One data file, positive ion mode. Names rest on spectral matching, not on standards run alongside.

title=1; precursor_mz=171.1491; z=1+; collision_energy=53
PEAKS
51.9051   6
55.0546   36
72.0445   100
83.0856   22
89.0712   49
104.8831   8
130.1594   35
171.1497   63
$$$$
Likely formula C9H18N2O ([M+H]+, ion C9H19N2O+). Confidence 0.93. Eluted at 19.7 min.
Assigned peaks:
- 55.0546: C4H7+
- 72.0445: C3H6NO+ (C6H13N lost)
- 83.0856: C6H11+ (C3H8N2O lost)
- 89.0712: C3H9N2O+ (C6H10 lost)
- 171.1497: C9H19N2O+ precursor
Ranked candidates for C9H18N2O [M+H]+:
- 0.44 3-Cyclohexyl-1,1-dimethylurea, CN(C)C(=O)NC1CCCCC1
- 0.56 none of these

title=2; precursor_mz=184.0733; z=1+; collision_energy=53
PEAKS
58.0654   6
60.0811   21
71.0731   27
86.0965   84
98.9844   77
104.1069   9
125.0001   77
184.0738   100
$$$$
Ion formula C5H15NO4P+; adduct and structure open. Confidence 1.00. Eluted at 19.7 min.
Assigned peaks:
- 58.0654: C3H8N+
- 60.0811: C3H10N+
- 86.0965: C5H12N+ (H3PO4 lost)
- 98.9844: H4O4P+ (C5H11N lost)
- 104.1069: C5H14NO+ (HPO3 lost)
- 125.0001: C2H6O4P+ (C3H9N lost)
- 184.0738: C5H15NO4P+ precursor

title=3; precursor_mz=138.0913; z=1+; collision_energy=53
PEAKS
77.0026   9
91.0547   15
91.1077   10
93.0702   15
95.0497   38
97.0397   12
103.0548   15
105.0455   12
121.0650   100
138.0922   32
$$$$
Ion formula C8H12NO+; adduct and structure open. Class: Benzene and substituted derivatives. Confidence 1.00. Eluted at 19.8 min.
Assigned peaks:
- 91.0547: C7H7+ (CH5NO lost)
- 93.0702: C7H9+ (CH3NO lost)
- 95.0497: C6H7O+ (C2H5N lost)
- 103.0548: C8H7+ (H2O + NH3 lost)
- 121.0650: C8H9O+ (NH3 lost)
- 138.0922: C8H12NO+ precursor

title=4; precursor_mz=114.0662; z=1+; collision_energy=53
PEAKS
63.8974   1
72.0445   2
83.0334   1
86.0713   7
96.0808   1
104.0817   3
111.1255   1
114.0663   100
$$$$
Ion formula C4H8N3O+; adduct and structure open. Confidence 1.00. Eluted at 19.9 min.
Assigned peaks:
- 72.0445: C3H6NO+ (CH2N2 lost)
- 86.0713: C3H8N3+ (CO lost)
- 114.0663: C4H8N3O+ precursor
Ranked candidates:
- 0.14 Creatinine, Cn1cc(O)nc1N as [M+H]+
- 0.12 Creatine, CN(CC(=O)O)C(=N)N as [M+H-H2O]+
- 0.74 none of these

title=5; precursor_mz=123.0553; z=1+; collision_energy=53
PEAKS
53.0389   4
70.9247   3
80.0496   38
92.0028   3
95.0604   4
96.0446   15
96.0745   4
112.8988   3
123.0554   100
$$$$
Ion formula C6H7N2O+; adduct and structure open. Class: Pyridines and derivatives. Confidence 1.00. Eluted at 19.9 min.
Assigned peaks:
- 53.0389: C4H5+ (C2H2N2O lost)
- 80.0496: C5H6N+ (HNCO lost)
- 95.0604: C5H7N2+ (CO lost)
- 96.0446: C5H6NO+ (HCN lost)
- 123.0554: C6H7N2O+ precursor

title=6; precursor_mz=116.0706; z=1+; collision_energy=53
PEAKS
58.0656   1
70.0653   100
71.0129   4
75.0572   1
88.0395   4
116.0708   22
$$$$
Likely formula C5H9NO2 ([M+H]+, ion C5H10NO2+). Class: Carboxylic acids and derivatives. Confidence 0.78. Eluted at 19.9 min.
Assigned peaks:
- 70.0653: C4H8N+ (CH2O2 lost)
- 71.0129: C3H3O2+ (C2H7N lost)
- 116.0708: C5H10NO2+ precursor
Ranked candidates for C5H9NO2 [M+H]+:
- 0.34 Proline, O=C(O)C1CCCN1
- 0.66 none of these

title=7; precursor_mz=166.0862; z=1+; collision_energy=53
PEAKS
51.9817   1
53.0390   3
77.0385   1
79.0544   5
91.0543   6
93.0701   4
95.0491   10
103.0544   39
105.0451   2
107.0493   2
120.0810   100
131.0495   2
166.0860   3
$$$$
Level 2: Phenylalanine | C9H11NO2 | [M+H]+ | NC(Cc1ccccc1)C(=O)O. Class: Organic acids and derivatives / Carboxylic acids and derivatives. Eluted at 19.9 min.
Assigned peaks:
- 53.0390: C4H5+
- 79.0544: C6H7+ (*c1ccccc1)
- 91.0543: C7H7+ benzyl/tropylium
- 93.0701: C7H9+ (*Cc1ccccc1)
- 95.0491: C6H7O+ (C3H5NO lost)
- 103.0544: C8H7+ (CH5NO2 lost)
- 107.0493: C7H7O+ (C2H5NO lost)
- 120.0810: C8H10N+ phenylalanine immonium
- 166.0860: C9H12NO2+ precursor

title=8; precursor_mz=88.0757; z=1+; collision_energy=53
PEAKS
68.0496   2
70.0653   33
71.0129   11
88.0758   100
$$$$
Likely formula C4H9NO ([M+H]+, ion C4H10NO+). Confidence 0.93. Eluted at 20.0 min.
Assigned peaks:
- 70.0653: C4H8N+ (H2O lost)
- 88.0758: C4H10NO+ precursor
Ranked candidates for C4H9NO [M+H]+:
- 0.15 2-(1-Aziridinyl)ethanol, OCCN1CC1
- 0.06 pyrrolidin-3-ol, OC1CCNC1
- 0.06 Morpholine, C1COCCN1
- 0.04 3-aminobutan-2-one, CC(=O)C(C)N
- 0.69 none of these

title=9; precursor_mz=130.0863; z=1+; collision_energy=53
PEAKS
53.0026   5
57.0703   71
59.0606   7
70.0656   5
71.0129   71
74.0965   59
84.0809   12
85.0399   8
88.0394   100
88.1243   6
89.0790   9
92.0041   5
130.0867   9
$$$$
Likely formula C6H11NO2 ([M+H]+, ion C6H12NO2+). Confidence 0.92. Eluted at 20.0 min.
Assigned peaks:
- 53.0026: C3HO+ (C3H11NO lost)
- 57.0703: C4H9+ (C2H3NO2 lost)
- 70.0656: C4H8N+ (C2H4O2 lost)
- 71.0129: C3H3O2+ (C3H9N lost)
- 74.0965: C4H12N+ (C2O2 lost)
- 84.0809: C5H10N+ (CH2O2 lost)
- 88.0394: C3H6NO2+ (C3H6 lost)
- 130.0867: C6H12NO2+ precursor
Ranked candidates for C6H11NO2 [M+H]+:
- 0.09 CC(C)NC(=O)C=CO (in silico)
- 0.03 3-propoxyprop-2-enamide, CCCOC=CC(N)=O
- 0.03 3-hydroxy-N-propylprop-2-enamide, CCCNC(=O)C=CO
- 0.85 none of these

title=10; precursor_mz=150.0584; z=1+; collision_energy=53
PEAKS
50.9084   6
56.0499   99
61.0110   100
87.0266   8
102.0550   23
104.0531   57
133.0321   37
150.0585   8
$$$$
[M+H]+, C5H11NO2S, CSCCC(N)C(=O)O, Methionine [level 2]. (Organic acids and derivatives > Carboxylic acids and derivatives). Eluted at 20.0 min.
Assigned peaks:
- 56.0499: C3H6N+ (C2H6O2S lost)
- 61.0110: C2H5S+ (C3H7NO2 lost)
- 102.0550: C4H8NO2+ (CH4S lost)
- 104.0531: C4H10NS+ (CH2O2 lost)
- 133.0321: C5H9O2S+ (NH3 lost)
- 150.0585: C5H12NO2S+ precursor

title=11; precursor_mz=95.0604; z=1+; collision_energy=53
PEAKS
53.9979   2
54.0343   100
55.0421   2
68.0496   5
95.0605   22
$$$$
Ion formula C5H7N2+; adduct and structure open. Confidence 1.00. Eluted at 20.1 min.
Assigned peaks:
- 54.0343: C3H4N+ (C2H3N lost)
- 68.0496: C4H6N+ (HCN lost)
- 95.0605: C5H7N2+ precursor

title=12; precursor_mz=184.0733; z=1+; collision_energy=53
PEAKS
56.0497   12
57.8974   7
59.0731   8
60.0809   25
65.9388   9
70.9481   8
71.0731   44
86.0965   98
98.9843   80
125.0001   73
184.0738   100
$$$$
Ion formula C5H15NO4P+; adduct and structure open. Confidence 1.00. Eluted at 20.1 min.
Assigned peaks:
- 56.0497: C3H6N+
- 60.0809: C3H10N+
- 86.0965: C5H12N+ (H3PO4 lost)
- 98.9843: H4O4P+ (C5H11N lost)
- 125.0001: C2H6O4P+ (C3H9N lost)
- 184.0738: C5H15NO4P+ precursor

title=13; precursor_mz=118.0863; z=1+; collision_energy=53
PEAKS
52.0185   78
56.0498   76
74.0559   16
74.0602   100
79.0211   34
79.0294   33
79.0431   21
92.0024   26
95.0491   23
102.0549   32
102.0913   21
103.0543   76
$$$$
Ion formula C5H12NO2+; adduct and structure open. Confidence 1.00. Eluted at 20.1 min.
Assigned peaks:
- 52.0185: C3H2N+ (C2H10O2 lost)
- 56.0498: C3H6N+ (C2H6O2 lost)
- 74.0602: C3H8NO+ (C2H4O lost)
- 102.0549: C4H8NO2+ (CH4 lost)

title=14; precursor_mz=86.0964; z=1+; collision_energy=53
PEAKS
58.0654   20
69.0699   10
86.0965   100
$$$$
Ion formula C5H12N+; adduct and structure open. May be an in-source fragment. Confidence 1.00. Eluted at 20.1 min.
Assigned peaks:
- 58.0654: C3H8N+ (C2H4 lost)
- 69.0699: C5H9+ (NH3 lost)
- 86.0965: C5H12N+ precursor

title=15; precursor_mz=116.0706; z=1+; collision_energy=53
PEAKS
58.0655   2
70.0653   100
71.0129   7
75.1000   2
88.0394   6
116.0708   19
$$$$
Likely formula C5H9NO2 ([M+H]+, ion C5H10NO2+). Class: Carboxylic acids and derivatives. Confidence 0.88. Eluted at 20.3 min.
Assigned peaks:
- 70.0653: C4H8N+ (CH2O2 lost)
- 71.0129: C3H3O2+ (C2H7N lost)
- 88.0394: C3H6NO2+ (C2H4 lost)
- 116.0708: C5H10NO2+ precursor
Ranked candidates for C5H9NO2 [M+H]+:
- 0.41 Proline, O=C(O)C1CCCN1
- 0.59 none of these

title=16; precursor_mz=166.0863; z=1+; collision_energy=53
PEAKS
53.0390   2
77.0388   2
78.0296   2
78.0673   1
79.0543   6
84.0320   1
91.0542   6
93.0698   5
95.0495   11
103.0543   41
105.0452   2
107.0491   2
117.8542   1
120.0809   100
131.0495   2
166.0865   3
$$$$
Putatively Phenylalanine (C9H11NO2, [M+H]+): NC(Cc1ccccc1)C(=O)O. (Organic acids and derivatives > Carboxylic acids and derivatives). Eluted at 20.3 min.
Assigned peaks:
- 53.0390: C4H5+
- 79.0543: C6H7+ (*c1ccccc1)
- 91.0542: C7H7+ benzyl/tropylium
- 93.0698: C7H9+ (*Cc1ccccc1)
- 95.0495: C6H7O+ (C3H5NO lost)
- 103.0543: C8H7+ (CH5NO2 lost)
- 107.0491: C7H7O+ (C2H5NO lost)
- 120.0809: C8H10N+ phenylalanine immonium
- 166.0865: C9H12NO2+ precursor

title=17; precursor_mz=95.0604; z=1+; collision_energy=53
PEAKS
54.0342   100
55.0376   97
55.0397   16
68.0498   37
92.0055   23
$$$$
Ion formula C5H7N2+; adduct and structure open. May be an in-source fragment. Confidence 1.00. Eluted at 20.3 min.
Assigned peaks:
- 54.0342: C3H4N+ (C2H3N lost)
- 68.0498: C4H6N+ (HCN lost)

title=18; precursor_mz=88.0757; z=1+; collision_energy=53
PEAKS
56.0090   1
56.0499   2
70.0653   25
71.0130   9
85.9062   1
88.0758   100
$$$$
Likely formula C4H9NO ([M+H]+, ion C4H10NO+). Confidence 0.96. Eluted at 20.4 min.
Assigned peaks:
- 56.0499: C3H6N+ (CH4O lost)
- 70.0653: C4H8N+ (H2O lost)
- 88.0758: C4H10NO+ precursor
Ranked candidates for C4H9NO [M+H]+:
- 0.29 2-(1-Aziridinyl)ethanol, OCCN1CC1
- 0.09 Morpholine, C1COCCN1
- 0.08 N-butan-2-ylidenehydroxylamine, CCC(C)=NO
- 0.08 butanal oxime, CCCC=NO
- 0.46 none of these

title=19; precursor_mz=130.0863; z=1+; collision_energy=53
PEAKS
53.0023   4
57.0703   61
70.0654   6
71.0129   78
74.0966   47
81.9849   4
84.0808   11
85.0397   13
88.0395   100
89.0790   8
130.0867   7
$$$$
Likely formula C6H11NO2 ([M+H]+, ion C6H12NO2+). Confidence 0.93. Eluted at 20.4 min.
Assigned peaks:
- 53.0023: C3HO+ (C3H11NO lost)
- 57.0703: C4H9+ (C2H3NO2 lost)
- 70.0654: C4H8N+ (C2H4O2 lost)
- 71.0129: C3H3O2+ (C3H9N lost)
- 74.0966: C4H12N+ (C2O2 lost)
- 84.0808: C5H10N+ (CH2O2 lost)
- 88.0395: C3H6NO2+ (C3H6 lost)
- 130.0867: C6H12NO2+ precursor
Ranked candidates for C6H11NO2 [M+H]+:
- 0.09 CC(C)NC(=O)C=CO (in silico)
- 0.03 3-propoxyprop-2-enamide, CCCOC=CC(N)=O
- 0.03 3-hydroxy-N-propylprop-2-enamide, CCCNC(=O)C=CO
- 0.85 none of these

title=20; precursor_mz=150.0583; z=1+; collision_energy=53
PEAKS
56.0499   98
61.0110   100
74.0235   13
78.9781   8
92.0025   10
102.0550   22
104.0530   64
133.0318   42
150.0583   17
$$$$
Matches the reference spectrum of Methionine. Formula C5H11NO2S, ion [M+H]+, structure CSCCC(N)C(=O)O. Compound class: Carboxylic acids and derivatives. Eluted at 20.4 min.
Assigned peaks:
- 56.0499: C3H6N+ (C2H6O2S lost)
- 61.0110: C2H5S+ (C3H7NO2 lost)
- 102.0550: C4H8NO2+ (CH4S lost)
- 104.0530: C4H10NS+ (CH2O2 lost)
- 133.0318: C5H9O2S+ (NH3 lost)
- 150.0583: C5H12NO2S+ precursor

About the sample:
Acquired on: Thermo Q Exactive Orbitrap
Run type: pooled QC
Sample: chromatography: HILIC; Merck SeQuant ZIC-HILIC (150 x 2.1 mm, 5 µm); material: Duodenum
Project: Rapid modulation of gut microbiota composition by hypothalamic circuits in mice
